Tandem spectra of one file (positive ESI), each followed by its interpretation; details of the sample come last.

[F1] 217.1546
72.081 | 100 C4H10N+
80.948 | 30
200.128 | 27 C10H18NO3+ (NH3 lost)
128.070 | 26 C6H10NO2+ (C4H11NO lost)
180.904 | 24
70.065 | 19 C4H8N+
84.081 | 19 C5H10N+
182.117 | 17 C10H16NO2+ (H2O + NH3 lost)
217.154 | 15 C10H21N2O3+ (precursor)
199.144 | 12 C10H19N2O2+ (H2O lost)
164.107 | 11 C10H14NO+ (2 H2O + NH3 lost)
199.107 | 11
112.076 | 8 C6H10NO+
116.071 | 8 C5H10NO2+
90.977 | 8
181.133 | 7 C10H17N2O+ (2 H2O lost)
114.091 | 7 C6H12NO+
125.071 | 6
98.096 | 6 C6H12N+
89.107 | 5 C4H13N2+
130.086 | 5 C6H12NO2+ (C4H9NO lost)
181.097 | 5
96.922 | 5
99.092 | 5 C5H11N2+
100.076 | 4 C5H10NO+
142.086 | 4 C7H12NO2+ (C3H9NO lost)
110.060 | 4
169.097 | 3
C10H21N2O3+; most likely C10H20N2O3 as [M+H]+. No structure assigned. Confidence 0.94. RT = 16 s

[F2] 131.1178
114.091 | 100 C6H12NO+ (NH3 lost)
72.081 | 56 C4H10N+ (C2H5NO lost)
131.118 | 13 C6H15N2O+ (precursor)
72.045 | 13 C3H6NO+ (C3H9N lost)
90.055 | 9
86.096 | 6 C5H12N+ (CH3NO lost)
84.081 | 4 C5H10N+ (CH5NO lost)
115.095 | 3
60.045 | 3 C2H6NO+ (C4H9N lost)
60.056 | 2
73.084 | 1
55.055 | 1 C4H7+ (C2H8N2O lost)
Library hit: N-acetylputrescine; C6H14N2O; [M+H]+; CC(=O)NCCCCN. No standard was run, so an isomer is possible. RT = 17 s

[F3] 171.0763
171.076 | 100 C7H11N2O3+ (precursor)
125.071 | 52 C6H9N2O+ (CH2O2 lost)
153.102 | 45
153.066 | 45 C7H9N2O2+ (H2O lost)
135.055 | 33 C7H7N2O+ (2 H2O lost)
111.055 | 21 C5H7N2O+ (C2H4O2 lost)
109.076 | 19 C6H9N2+ (CH2O3 lost)
135.091 | 17
95.060 | 12 C5H7N2+ (C2H4O3 lost)
124.087 | 11
72.081 | 10 C4H10N+ (C3HNO3 lost)
107.060 | 8 C6H7N2+ (CH2O2 + H2O lost)
89.071 | 8 C3H9N2O+ (C4H2O2 lost)
96.068 | 7
100.076 | 6 C5H10NO+ (C2HNO2 lost)
72.045 | 6 C3H6NO+ (C4H5NO2 lost)
112.076 | 5 C6H10NO+ (CHNO2 lost)
112.896 | 5
123.091 | 5
70.065 | 4 C4H8N+
97.076 | 4 C5H9N2+ (C2H2O3 lost)
81.045 | 4 C4H5N2+ (C3H6O3 lost)
126.076 | 4
154.086 | 4
152.071 | 3
84.081 | 3 C5H10N+ (C2HNO3 lost)
94.065 | 3 C6H8N+ (CH3NO3 lost)
100.087 | 3
C7H11N2O3+; most likely C7H10N2O3 as [M+H]+. No structure assigned. Confidence 0.90. RT = 19 s

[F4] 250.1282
232.118 | 100 C10H18NO5+ (H2O lost)
196.097 | 20 C10H14NO3+ (3 H2O lost)
214.107 | 19 C10H16NO4+ (2 H2O lost)
250.129 | 17 C10H20NO6+ (precursor)
101.060 | 11
100.075 | 10 C5H10NO+
72.081 | 8
112.076 | 6 C6H10NO+
97.028 | 6 C5H5O2+
178.086 | 5 C10H12NO2+ (H8O4 lost)
130.086 | 5 C6H12NO2+
233.122 | 5
142.086 | 5 C7H12NO2+
70.065 | 5 C4H8N+
84.081 | 5 C5H10N+
136.075 | 5 C8H10NO+
132.065 | 4
150.091 | 4 C9H12NO+
118.086 | 4 C5H12NO2+
55.055 | 4
128.070 | 4 C6H10NO2+
74.060 | 3
72.045 | 3 C3H6NO+
114.055 | 3 C5H8NO2+
126.077 | 3
179.081 | 3
84.045 | 3 C4H6NO+
83.049 | 3
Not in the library, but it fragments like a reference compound (CC(CO)NC(C=O)C(O)C(O)C(O)CO) offset by +12.0000 = +C. That gives C10H19NO6 ([M+H]+). Treat the relationship as a lead only. RT = 20 s

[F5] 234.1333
216.123 | 100 C10H18NO4+ (H2O lost)
86.096 | 51 C5H12N+
234.134 | 36 C10H20NO5+ (precursor)
72.081 | 33 C4H10N+
211.940 | 24
198.112 | 22 C10H16NO3+ (2 H2O lost)
193.930 | 21
101.060 | 19 C5H9O2+
112.076 | 15 C6H10NO+
84.081 | 13 C5H10N+
142.086 | 12 C7H12NO2+ (C3H8O3 lost)
190.107 | 11 C8H16NO4+ (C2H4O lost)
130.086 | 11 C6H12NO2+
160.097 | 10 C7H14NO3+ (C3H6O2 lost)
188.925 | 10
118.086 | 10 C5H12NO2+
180.101 | 9 C10H14NO2+ (3 H2O lost)
116.071 | 9 C5H10NO2+
81.034 | 9 C5H5O+
100.076 | 8 C5H10NO+
55.055 | 6 C4H7+
217.126 | 6
113.964 | 6
174.113 | 5 C8H16NO3+ (C2H4O2 lost)
98.060 | 5 C5H8NO+
83.049 | 5 C5H7O+
162.091 | 5 C10H12NO+ (H8O4 lost)
84.044 | 5 C4H6NO+
C10H20NO5+; most likely C10H19NO5 as [M+H]+. No structure assigned. Confidence 0.94. RT = 20 s

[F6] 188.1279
130.086 | 100 C6H12NO2+ (C3H6O lost)
112.076 | 41 C6H10NO+ (C3H8O2 lost)
84.081 | 34 C5H10N+
188.128 | 20 C9H18NO3+ (precursor)
101.060 | 15
72.081 | 11 C4H10N+
170.117 | 10 C9H16NO2+ (H2O lost)
116.070 | 8
118.086 | 7
88.076 | 7
100.076 | 5 C5H10NO+ (C4H8O2 lost)
55.055 | 4 C4H7+
86.096 | 4
70.065 | 4
152.107 | 3
126.091 | 3 C7H12NO+ (C2H6O2 lost)
131.089 | 3
83.049 | 2
143.118 | 2
113.079 | 1
130.049 | 1
56.965 | 1
81.045 | 1
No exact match. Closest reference: 1-Acetylpiperidine-4-carboxylic acid, CC(=O)N1CCC(C(=O)O)CC1 ([M+H]+ 172.0968), shifted by +16.0313 (+CH4). Formula C9H17NO3, [M+H]+. The formula is firmer than the structure. RT = 21 s

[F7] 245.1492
245.149 | 100 C11H21N2O4+ (precursor)
228.123 | 44 C11H18NO4+ (NH3 lost)
128.070 | 30 C6H10NO2+
227.139 | 11 C11H19N2O3+ (H2O lost)
101.060 | 10 C5H9O2+
110.060 | 8 C6H8NO+
210.112 | 7 C11H16NO3+ (H2O + NH3 lost)
100.076 | 6 C5H10NO+
113.060 | 6 C6H9O2+
72.081 | 5 C4H10N+
70.065 | 5 C4H8N+
84.081 | 5 C5H10N+
130.086 | 5 C6H12NO2+
168.102 | 5 C9H14NO2+ (C2H7NO2 lost)
83.049 | 4 C5H7O+
116.070 | 4 C5H10NO2+
118.086 | 3 C5H12NO2+
86.097 | 3 C5H12N+
70.029 | 3 C3H4NO+
102.055 | 3 C4H8NO2+
112.076 | 3 C6H10NO+
68.050 | 3 C4H6N+
84.045 | 3 C4H6NO+
114.091 | 3 C6H12NO+
150.092 | 3 C9H12NO+ (C2H9NO3 lost)
229.125 | 3
152.070 | 3 C8H10NO2+ (C3H11NO2 lost)
137.059 | 3 C8H9O2+
The ion is C11H21N2O4+. Confidence 0.99. RT = 24 s

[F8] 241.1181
241.118 | 100 C11H17N2O4+ (precursor)
223.108 | 31 C11H15N2O3+ (H2O lost)
123.055 | 26 C6H7N2O+
101.060 | 19 C5H9O2+
141.066 | 15 C6H9N2O2+
124.039 | 7 C6H6NO2+
224.092 | 7 C11H14NO4+ (NH3 lost)
55.055 | 7 C4H7+
205.097 | 7 C11H13N2O2+ (2 H2O lost)
72.081 | 6 C4H10N+
83.049 | 6 C5H7O+
172.953 | 5
181.097 | 4 C9H13N2O2+ (C2H4O2 lost)
84.081 | 3 C5H10N+
223.144 | 3
70.065 | 3 C4H8N+
118.086 | 3 C5H12NO2+
205.134 | 3
95.060 | 2 C5H7N2+
224.112 | 2
137.079 | 2
190.963 | 2
177.102 | 1 C10H13N2O+ (CH2O2 + H2O lost)
100.075 | 1 C5H10NO+
206.080 | 1
198.112 | 1
58.066 | 1
196.096 | 1
The ion is C11H17N2O4+. Confidence 0.99. RT = 24 s

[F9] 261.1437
86.096 | 100 C5H12N+
84.081 | 30 C5H10N+
148.060 | 19 C5H10NO4+
202.107 | 12
243.134 | 10 C11H19N2O4+ (H2O lost)
127.039 | 9
261.146 | 9 C11H21N2O5+ (precursor)
101.060 | 7
130.086 | 7 C6H12NO2+
112.076 | 7
129.102 | 6 C6H13N2O+
242.138 | 6
72.081 | 5 C4H10N+
157.134 | 5
130.050 | 5 C5H8NO3+
138.091 | 5
70.065 | 4 C4H8N+
85.028 | 4 C4H5O2+
203.110 | 4
118.086 | 4 C5H12NO2+
102.055 | 4 C4H8NO2+
147.113 | 3 C6H15N2O2+
244.117 | 3
174.113 | 2
100.076 | 2 C5H10NO+
140.070 | 2
243.169 | 2
84.044 | 2 C4H6NO+
C11H20N2O5, [M+H]+: Leu-Glu or an isomer (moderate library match). C(C(C)C)C(N)C(=O)NC(CCC(=O)O)C(=O)O. RT = 25 s

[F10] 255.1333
255.134 | 100 C12H19N2O4+ (precursor)
237.123 | 31 C12H17N2O3+ (H2O lost)
137.071 | 26 C7H9N2O+
195.112 | 16 C10H15N2O2+ (C2H4O2 lost)
101.060 | 12 C5H9O2+
72.081 | 11 C4H10N+
155.081 | 11 C7H11N2O2+
70.065 | 11 C4H8N+
213.922 | 5
223.107 | 4 C11H15N2O3+ (CH4O lost)
116.070 | 4 C5H10NO2+
237.086 | 4
84.081 | 4 C5H10N+
55.055 | 4 C4H7+
84.960 | 4
123.055 | 3 C6H7N2O+
69.034 | 3 C4H5O+
95.061 | 3 C5H7N2+
84.044 | 3 C4H6NO+
139.086 | 3 C7H11N2O+
172.952 | 3
196.115 | 3
177.102 | 3 C10H13N2O+ (C2H6O3 lost)
130.086 | 2 C6H12NO2+
120.080 | 2 C8H10N+
232.928 | 2
83.049 | 2 C5H7O+
194.130 | 2
C12H19N2O4+; most likely C12H18N2O4 as [M+H]+. No structure assigned. Confidence 0.82. RT = 26 s

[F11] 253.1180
120.081 | 100 C8H10N+
253.117 | 42 C12H17N2O4+ (precursor)
235.109 | 16
84.081 | 15 C5H10N+
189.007 | 14
72.081 | 14 C4H10N+
70.066 | 11 C4H8N+
136.076 | 10 C8H10NO+
136.061 | 9
182.081 | 9 C9H12NO3+ (C3H5NO lost)
55.055 | 5 C4H7+
137.046 | 4
116.071 | 4 C5H10NO2+
101.060 | 4 C5H9O2+
153.066 | 4 C7H9N2O2+
113.964 | 4
229.928 | 4
165.055 | 4
131.975 | 4
195.113 | 4
110.071 | 4
207.111 | 3
211.942 | 3
121.085 | 3
207.017 | 3
153.102 | 3
172.953 | 3
174.128 | 3
C12H17N2O4+; most likely C12H16N2O4 as [M+H]+. No structure assigned. Confidence 0.88. RT = 27 s.
Ranked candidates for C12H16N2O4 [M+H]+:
- H-Phe-Ser-OH, NC(Cc1ccccc1)C(=O)NC(CO)C(=O)O (0.10)
- not listed (0.90)

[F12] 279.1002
150.058 | 100 C5H12NO2S+
104.053 | 77 C4H10NS+
133.032 | 65 C5H9O2S+
84.044 | 39 C4H6NO+
56.050 | 20 C3H6N+
130.050 | 18 C5H8NO3+
70.065 | 14
279.099 | 10 C10H19N2O5S+ (precursor)
216.068 | 10 C9H14NO3S+ (CH5NO2 lost)
168.065 | 9 C8H10NO3+
262.073 | 8 C10H16NO5S+ (NH3 lost)
102.055 | 6 C4H8NO2+
61.011 | 6 C2H5S+
72.081 | 4
151.062 | 3
101.060 | 3
214.143 | 3
86.096 | 2
122.060 | 1 C7H8NO+
261.087 | 1
134.036 | 1
260.147 | 1
170.063 | 1 C8H12NOS+
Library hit: gamma-Glutamylmethionine; C10H18N2O5S; [M+H]+; CSCCC(NC(=O)CCC(N)C(=O)O)C(=O)O. RT = 28 s

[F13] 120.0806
120.081 | 100 C8H10N+ (precursor)
103.054 | 25 C8H7+ (NH3 lost)
93.070 | 8 C7H9+ (HCN lost)
108.039 | 3
91.054 | 2 C7H7+ (CH3N lost)
117.044 | 2
95.049 | 1
56.965 | 1
104.057 | 1
97.033 | 1
106.038 | 1
100.076 | 1
82.065 | 1
The ion is C8H10N+. Possibly formed in the source. Confidence 1.00. RT = 28 s

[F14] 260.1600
242.150 | 100 C11H20N3O3+ (H2O lost)
86.096 | 94 C5H12N+
197.128 | 93 C10H17N2O2+ (CH5NO2 lost)
132.102 | 59 C6H14NO2+
84.044 | 57 C4H6NO+
243.133 | 49 C11H19N2O4+ (NH3 lost)
83.060 | 43 C4H7N2+
143.118 | 31 C7H15N2O+
196.144 | 19 C10H18N3O+ (CH2O2 + H2O lost)
129.066 | 17 C5H9N2O2+
84.081 | 10 C5H10N+
101.071 | 7 C4H9N2O+
70.065 | 6 C4H8N+
100.076 | 6 C5H10NO+
72.081 | 5 C4H10N+
171.113 | 4
225.124 | 3
130.086 | 3
141.066 | 2
101.059 | 2
198.131 | 2
244.138 | 2
202.039 | 2
130.050 | 2
237.907 | 2
69.070 | 2
144.121 | 2
193.157 | 2
C11H22N3O4+; most likely C11H21N3O4 as [M+H]+. No structure assigned. Confidence 0.99. RT = 32 s.
Ranked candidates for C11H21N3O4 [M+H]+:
- Gln-Ile, CCC(C)C(NC(=O)C(N)CCC(N)=O)C(=O)O (0.10)
- Gln-Leu, CC(C)CC(NC(=O)C(N)CCC(N)=O)C(=O)O (0.06)
- not listed (0.84)

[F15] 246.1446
166.086 | 100 C9H12NO2+ (CH8N2O2 lost)
212.091 | 99
141.102 | 78 C7H13N2O+
86.096 | 74 C5H12N+
187.108 | 64 C8H15N2O3+ (C2H5NO lost)
87.055 | 57 C3H7N2O+
72.081 | 52 C4H10N+
229.117 | 38
132.102 | 30 C6H14NO2+
200.140 | 29 C9H18N3O2+ (CH2O2 lost)
201.123 | 28 C9H17N2O3+ (CH3NO lost)
110.023 | 27 C5H4NO2+
84.081 | 25 C5H10N+
69.070 | 16 C5H9+
116.071 | 16 C5H10NO2+
70.065 | 15 C4H8N+
104.053 | 15
98.024 | 14 C4H4NO2+
183.113 | 14 C9H15N2O2+ (CH5NO2 lost)
88.040 | 14 C3H6NO2+
113.107 | 13 C6H13N2+
215.089 | 13
143.118 | 12 C7H15N2O+
124.039 | 12 C6H6NO2+
155.118 | 7 C8H15N2O+ (C2H5NO3 lost)
129.102 | 7 C6H13N2O+
169.097 | 7 C8H13N2O2+ (C2H7NO2 lost)
85.040 | 5 C3H5N2O+
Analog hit: aspartylleucine | CC(C)CC(NC(=O)C(N)CC(=O)O)C(=O)O | [M+H]+ | delta -0.9840 | +HN -O. That gives C10H19N3O4 ([M+H]+). Treat the relationship as a lead only. RT = 32 s

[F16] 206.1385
76.076 | 100 C3H10NO+
206.141 | 48 C9H20NO4+ (precursor)
188.128 | 35 C9H18NO3+ (H2O lost)
102.055 | 25 C4H8NO2+
170.117 | 21 C9H16NO2+ (2 H2O lost)
120.081 | 14
74.024 | 12 C2H4NO2+
58.066 | 11 C3H8N+
85.065 | 4 C5H9O+
103.075 | 4 C5H11O2+
84.081 | 4
69.070 | 3 C5H9+
116.053 | 3
188.070 | 3
95.049 | 3 C6H7O+
72.081 | 3
128.951 | 2
59.050 | 2 C3H7O+
160.991 | 2
Dexpanthenol, C9H19NO4, [M+H]+, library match (level 2). SMILES CC(C)(CO)C(O)C(=O)NCCCO Stereochemistry is not determined. RT = 33 s

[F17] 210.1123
111.044 | 100 C6H7O2+ (C5H9NO lost)
100.076 | 31 C5H10NO+
187.917 | 15
205.927 | 15
149.059 | 12 C9H9O2+ (C2H7NO lost)
187.027 | 6
84.960 | 5
193.133 | 4
87.044 | 4 C4H7O2+
72.081 | 4
105.033 | 4
55.055 | 3
56.965 | 3
137.060 | 3
181.097 | 3
70.065 | 3
159.107 | 3
110.059 | 3
193.097 | 3
112.047 | 3
84.081 | 3
95.050 | 3
101.059 | 2
91.926 | 2
159.851 | 2
67.993 | 2
55.921 | 2
The ion is C11H16NO3+. Confidence 0.93. RT = 37 s

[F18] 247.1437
188.070 | 100 C11H10NO2+ (C3H9N lost)
146.060 | 41 C9H8NO+
60.081 | 34 C3H10N+ protonated trimethylamine
124.087 | 8
144.081 | 7 C10H10N+
189.075 | 4
118.064 | 4 C8H8N+
138.156 | 3
181.795 | 3
162.082 | 3
156.819 | 3
Putatively Hypaphorine (C14H18N2O2, [M+H]+): C[N+](C)(C)C(Cc1c[nH]c2ccccc12)C(=O)[O-]. RT = 71 s

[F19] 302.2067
143.118 | 100 C7H15N2O+
72.081 | 69 C4H10N+
171.113 | 35 C8H15N2O2+
70.065 | 6 C4H8N+
179.202 | 5
88.892 | 4
84.960 | 4
61.062 | 4
C14H28N3O4+; most likely C14H27N3O4 as [M+H]+. No structure assigned. Confidence 0.96. RT = 116 s.
Ranked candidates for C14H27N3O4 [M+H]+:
- Ala-Val-Ile, CCC(C)C(NC(=O)C(NC(=O)C(C)N)C(C)C)C(=O)O (0.17)
- Ala-Val-Leu, CC(C)CC(NC(=O)C(NC(=O)C(C)N)C(C)C)C(=O)O (0.12)
- not listed (0.71)

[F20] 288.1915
129.102 | 100 C6H13N2O+
86.097 | 38 C5H12N+
72.081 | 31 C4H10N+
90.977 | 22
157.097 | 21 C7H13N2O2+
143.118 | 11 C7H15N2O+
237.907 | 8
132.102 | 8 C6H14NO2+
220.935 | 6
187.090 | 5
69.934 | 5
154.945 | 5
56.070 | 5
55.014 | 4
C13H26N3O4+; most likely C13H25N3O4 as [M+H]+. No structure assigned. Confidence 0.97. RT = 118 s.
Ranked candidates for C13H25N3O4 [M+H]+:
- Gly-Val-Leu, CC(C)CC(NC(=O)C(NC(=O)CN)C(C)C)C(=O)O (0.32)
- Gly-Val-Ile, CCC(C)C(NC(=O)C(NC(=O)CN)C(C)C)C(=O)O (0.07)
- not listed (0.61)

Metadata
Sample origin: Homo sapiens
Mass spectrometer: Q Exactive
Study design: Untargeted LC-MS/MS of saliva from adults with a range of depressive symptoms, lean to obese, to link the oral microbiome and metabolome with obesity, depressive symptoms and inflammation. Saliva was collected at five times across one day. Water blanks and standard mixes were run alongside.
Sample metadata: extract: 80% methanol; time: 19:00 h; material: saliva
Data set: SEED - Saliva Dataset
